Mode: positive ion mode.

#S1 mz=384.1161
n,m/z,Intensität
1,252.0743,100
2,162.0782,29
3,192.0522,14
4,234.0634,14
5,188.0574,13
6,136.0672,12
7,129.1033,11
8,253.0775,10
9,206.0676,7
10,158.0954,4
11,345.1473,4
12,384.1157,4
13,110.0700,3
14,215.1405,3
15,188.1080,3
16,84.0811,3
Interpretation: Formula C14H17N5O8, ion [M+H]+. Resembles S-N6-succinyladenosine (C(CC(=O)O)(Nc1ncnc2c1ncn2C1OC(CO)C(O)C1O)C(=O)O) but not peak for peak; possibly an isomer. Belongs to Purine nucleosides. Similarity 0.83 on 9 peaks. RT = 150 s.
Peaks: 162.0782 C7H8N5+ | 252.0743 C9H10N5O4+ | 384.1157 C14H18N5O8+ (precursor)

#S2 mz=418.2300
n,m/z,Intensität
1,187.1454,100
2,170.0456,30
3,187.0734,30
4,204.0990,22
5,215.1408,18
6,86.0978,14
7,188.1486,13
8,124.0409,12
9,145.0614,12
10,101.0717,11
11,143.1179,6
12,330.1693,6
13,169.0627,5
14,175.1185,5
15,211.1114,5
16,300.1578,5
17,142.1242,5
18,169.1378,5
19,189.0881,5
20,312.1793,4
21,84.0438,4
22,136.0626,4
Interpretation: C17H32N5O7+; most likely C17H31N5O7 as [M+H]+. No structure assigned. Class: Polypeptides. RT = 151 s.
Candidates for C17H31N5O7 [M+H]+, with the chance of each: CCC(C)C(NC(=O)C(N)C(C)O)C(=O)NC(CC(N)=O)C(=O)NC(C)C(=O)O (in silico) 4% | CC(C)CC(NC(=O)C(N)C(C)O)C(=O)NC(CC(N)=O)C(=O)NC(C)C(=O)O (in silico) 4% | CC(C)CC(N)C(=O)NC(C(=O)NC(CC(N)=O)C(=O)NC(C)C(=O)O)C(C)O (in silico) 3% | other 89%
Peaks: 86.0978 C5H12N+ | 101.0717 C4H9N2O+ | 124.0409 C6H6NO2+ | 142.1242 C8H16NO+ | 143.1179 C7H15N2O+ | 145.0614 C5H9N2O3+ | 169.0627 C7H9N2O3+ | 170.0456 C7H8NO4+ | 187.0734 C7H11N2O4+ | 187.1454 C9H19N2O2+ | 189.0881 C7H13N2O4+ | 204.0990 C7H14N3O4+ | 215.1408 C10H19N2O3+ | 300.1578 C13H22N3O5+ | 312.1793 C11H26N3O7+

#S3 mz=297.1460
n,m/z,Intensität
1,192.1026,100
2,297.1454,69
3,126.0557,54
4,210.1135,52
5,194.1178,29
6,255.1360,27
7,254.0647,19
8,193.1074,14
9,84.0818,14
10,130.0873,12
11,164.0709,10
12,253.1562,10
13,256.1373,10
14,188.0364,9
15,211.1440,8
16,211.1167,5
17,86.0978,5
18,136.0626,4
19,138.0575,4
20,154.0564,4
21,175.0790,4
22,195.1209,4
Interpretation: C14H21N2O5+; most likely C14H20N2O5 as [M+H]+. No structure assigned. RT = 135 s.
Candidates for C14H20N2O5 [M+H]+, with the chance of each: CC(=O)NC(CCCCn1cc(O)c(=O)cc1C)C(=O)O (in silico) 13% | CC(=O)NC(CCCCn1ccc(=O)c(O)c1C)C(=O)O (in silico) 4% | CC(=O)NC(CCCCn1c(C)cc(O)cc1=O)C(=O)O (in silico) 3% | other 80%
Peaks: 84.0818 C5H10N+ | 86.0978 C5H12N+ | 126.0557 C6H8NO2+ | 130.0873 C6H12NO2+ | 164.0709 C9H10NO2+ | 192.1026 C11H14NO2+ | 194.1178 C11H16NO2+ | 210.1135 C11H16NO3+ (C3H5NO2 lost) | 253.1562 C13H21N2O3+ (CO2 lost) | 255.1360 C12H19N2O4+ (C2H2O lost) | 297.1454 C14H21N2O5+ (precursor)

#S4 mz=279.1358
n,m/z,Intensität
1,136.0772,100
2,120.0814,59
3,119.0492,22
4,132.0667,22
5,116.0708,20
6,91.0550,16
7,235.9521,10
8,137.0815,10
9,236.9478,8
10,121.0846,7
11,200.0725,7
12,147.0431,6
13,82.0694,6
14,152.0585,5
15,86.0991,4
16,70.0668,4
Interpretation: Tentative: tyrosyl-proline (C14H18N2O4, [M+H]+), NC(Cc1ccc(O)cc1)C(=O)N1CCCC1C(=O)O, or a close isomer. Class: Organic acids and derivatives > Carboxylic acids and derivatives. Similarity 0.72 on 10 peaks. RT = 142 s.
Peaks: 91.0550 C7H7+ | 116.0708 C5H10NO2+ | 119.0492 C8H7O+ | 120.0814 C8H10N+ | 132.0667 C5H10NO3+ | 136.0772 C8H10NO+

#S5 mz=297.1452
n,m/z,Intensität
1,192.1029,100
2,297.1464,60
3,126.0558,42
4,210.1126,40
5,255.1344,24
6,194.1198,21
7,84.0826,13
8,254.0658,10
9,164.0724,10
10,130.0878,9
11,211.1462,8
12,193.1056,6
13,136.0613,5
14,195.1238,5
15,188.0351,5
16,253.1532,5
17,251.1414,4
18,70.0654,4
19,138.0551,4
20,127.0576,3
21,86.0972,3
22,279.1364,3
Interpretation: C14H21N2O5+; most likely C14H20N2O5 as [M+H]+. No structure assigned. Class: Carboxylic acids and derivatives. RT = 136 s.
Candidates for C14H20N2O5 [M+H]+, with the chance of each: CC(=O)NC(CCCCn1cc(O)c(=O)cc1C)C(=O)O (in silico) 7% | CC(=O)NC(CCCCn1ccc(=O)c(O)c1C)C(=O)O (in silico) 5% | CC(=O)NC(CCCCNCC(=O)c1ccco1)C(=O)O (in silico) 4% | other 84%
Peaks: 126.0558 C6H8NO2+ | 130.0878 C6H12NO2+ | 136.0613 C4H10NO4+ | 164.0724 C9H10NO2+ | 192.1029 C11H14NO2+ | 194.1198 C11H16NO2+ | 210.1126 C11H16NO3+ (C3H5NO2 lost) | 211.1462 C11H19N2O2+ (C3H2O3 lost) | 251.1414 C13H19N2O3+ (CH2O2 lost) | 255.1344 C12H19N2O4+ (C2H2O lost) | 297.1464 C14H21N2O5+ (precursor)

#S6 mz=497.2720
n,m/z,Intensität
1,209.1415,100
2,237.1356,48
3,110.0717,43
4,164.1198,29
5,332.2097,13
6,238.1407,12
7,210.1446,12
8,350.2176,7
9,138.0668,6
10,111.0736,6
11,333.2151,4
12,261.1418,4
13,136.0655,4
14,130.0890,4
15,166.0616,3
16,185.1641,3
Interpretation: C22H37N6O7+; most likely C22H36N6O7 as [M+H]+. No structure assigned. Class: Polypeptides. RT = 152 s.
Candidates for C22H36N6O7 [M+H]+, with the chance of each: CC(C)CC(NC(=O)C(NC(=O)C(N)Cc1cnc[nH]1)C(C)C)C(=O)NC(CCC(=O)O)C(=O)O (in silico) 6% | CCC(C)C(NC(=O)C(NC(=O)C(N)Cc1cnc[nH]1)C(C)C)C(=O)NC(CCC(=O)O)C(=O)O (in silico) 4% | other 90%
Peaks: 110.0717 C5H8N3+ | 138.0668 C6H8N3O+ | 164.1198 C9H14N3+ | 209.1415 C10H17N4O+ | 261.1418 C18H17N2+

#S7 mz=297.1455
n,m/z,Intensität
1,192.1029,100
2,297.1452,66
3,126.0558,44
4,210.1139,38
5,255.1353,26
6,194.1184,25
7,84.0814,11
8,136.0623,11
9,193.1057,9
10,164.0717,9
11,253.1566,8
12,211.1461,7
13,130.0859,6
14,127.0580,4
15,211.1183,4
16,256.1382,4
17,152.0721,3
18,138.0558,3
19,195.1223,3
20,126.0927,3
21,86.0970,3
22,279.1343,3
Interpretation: C14H21N2O5+; most likely C14H20N2O5 as [M+H]+. No structure assigned. Class: Carboxylic acids and derivatives. RT = 146 s.
Candidates for C14H20N2O5 [M+H]+, with the chance of each: CC(=O)NC(CCCCn1cc(O)c(=O)cc1C)C(=O)O (in silico) 13% | CC(=O)NC(CCCCn1ccc(=O)c(O)c1C)C(=O)O (in silico) 4% | CC(=O)NC(CCCCn1c(C)cc(O)cc1=O)C(=O)O (in silico) 3% | other 80%
Peaks: 84.0814 C5H10N+ | 126.0558 C6H8NO2+ | 164.0717 C9H10NO2+ | 192.1029 C11H14NO2+ | 194.1184 C11H16NO2+ | 210.1139 C11H16NO3+ (C3H5NO2 lost) | 211.1461 C11H19N2O2+ (C3H2O3 lost) | 253.1566 C13H21N2O3+ (CO2 lost) | 255.1353 C12H19N2O4+ (C2H2O lost) | 297.1452 C14H21N2O5+ (precursor)

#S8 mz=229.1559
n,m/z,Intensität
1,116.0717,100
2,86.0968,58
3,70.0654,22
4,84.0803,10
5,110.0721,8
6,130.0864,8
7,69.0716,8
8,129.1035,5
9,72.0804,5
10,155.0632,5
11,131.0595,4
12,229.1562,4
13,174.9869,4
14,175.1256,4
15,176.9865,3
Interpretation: Ion formula C11H21N2O3+; adduct and structure open. Class: Carboxylic acids and derivatives. Possibly formed in the source. RT = 155 s.
Peaks: 70.0654 C4H8N+ | 72.0804 C4H10N+ | 84.0803 C5H10N+ | 86.0968 C5H12N+ | 116.0717 C5H10NO2+ | 129.1035 C6H13N2O+ | 130.0864 C6H12NO2+ (C5H9NO lost) | 229.1562 C11H21N2O3+ (precursor)

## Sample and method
Species: Mus musculus
Acquired on: maXis
Study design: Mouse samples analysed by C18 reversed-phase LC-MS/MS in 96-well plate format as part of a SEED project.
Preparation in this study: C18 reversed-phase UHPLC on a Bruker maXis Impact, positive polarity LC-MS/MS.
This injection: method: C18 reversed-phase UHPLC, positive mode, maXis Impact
Study: SEED - select analysis files
MassIVE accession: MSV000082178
